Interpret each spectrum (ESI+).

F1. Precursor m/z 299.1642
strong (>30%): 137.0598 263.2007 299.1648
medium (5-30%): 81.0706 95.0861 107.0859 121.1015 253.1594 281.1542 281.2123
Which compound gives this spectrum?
Ion formula C19H23O3+; adduct and structure open. (p = 0.99). Retention 9.6 min.
Assigned peaks: 81.0706 C6H9+; 95.0861 C7H11+; 107.0859 C8H11+; 121.1015 C9H13+; 137.0598 C8H9O2+; 253.1594 C18H21O+; 281.1542 C19H21O2+; 299.1648 C19H23O3+ (precursor)

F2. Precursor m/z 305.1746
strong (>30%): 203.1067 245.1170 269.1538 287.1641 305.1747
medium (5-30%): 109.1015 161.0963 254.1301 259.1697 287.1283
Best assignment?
Ion formula C18H25O4+; adduct and structure open. (p = 1.00). Retention 9.6 min.
Assigned peaks: 109.1015 C8H13+; 161.0963 C11H13O+; 203.1067 C13H15O2+; 259.1697 C17H23O2+; 269.1538 C18H21O2+; 305.1747 C18H25O4+ (precursor)

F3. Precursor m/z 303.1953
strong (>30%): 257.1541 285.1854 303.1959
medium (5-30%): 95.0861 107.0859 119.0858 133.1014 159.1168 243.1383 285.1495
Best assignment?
Ion formula C19H27O3+; adduct and structure open. (p = 1.00). Retention 9.6 min.
Assigned peaks: 95.0861 C7H11+; 107.0859 C8H11+; 119.0858 C9H11+; 243.1383 C16H19O2+; 257.1541 C17H21O2+; 285.1854 C19H25O2+; 303.1959 C19H27O3+ (precursor)

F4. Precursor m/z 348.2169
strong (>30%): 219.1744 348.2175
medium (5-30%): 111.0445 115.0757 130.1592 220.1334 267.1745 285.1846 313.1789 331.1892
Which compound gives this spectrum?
Ion formula C20H30NO4+; adduct and structure open. (p = 0.99). Retention 9.7 min.
Assigned peaks: 111.0445 C6H7O2+; 115.0757 C6H11O2+; 130.1592 C8H20N+; 219.1744 C15H23O+; 220.1334 C13H18NO2+; 267.1745 C19H23O+; 348.2175 C20H30NO4+ (precursor)

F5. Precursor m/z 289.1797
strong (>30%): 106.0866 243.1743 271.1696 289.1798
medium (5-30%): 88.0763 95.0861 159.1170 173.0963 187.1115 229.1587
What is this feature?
Ion formula C18H25O3+; adduct and structure open. (p = 0.98). Retention 9.7 min.
Assigned peaks: 95.0861 C7H11+; 173.0963 C12H13O+; 187.1115 C13H15O+; 229.1587 C16H21O+; 243.1743 C17H23O+; 271.1696 C18H23O2+; 289.1798 C18H25O3+ (precursor)

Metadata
Source given for the study: environmental samples
MS platform: Q Exactive
Preparation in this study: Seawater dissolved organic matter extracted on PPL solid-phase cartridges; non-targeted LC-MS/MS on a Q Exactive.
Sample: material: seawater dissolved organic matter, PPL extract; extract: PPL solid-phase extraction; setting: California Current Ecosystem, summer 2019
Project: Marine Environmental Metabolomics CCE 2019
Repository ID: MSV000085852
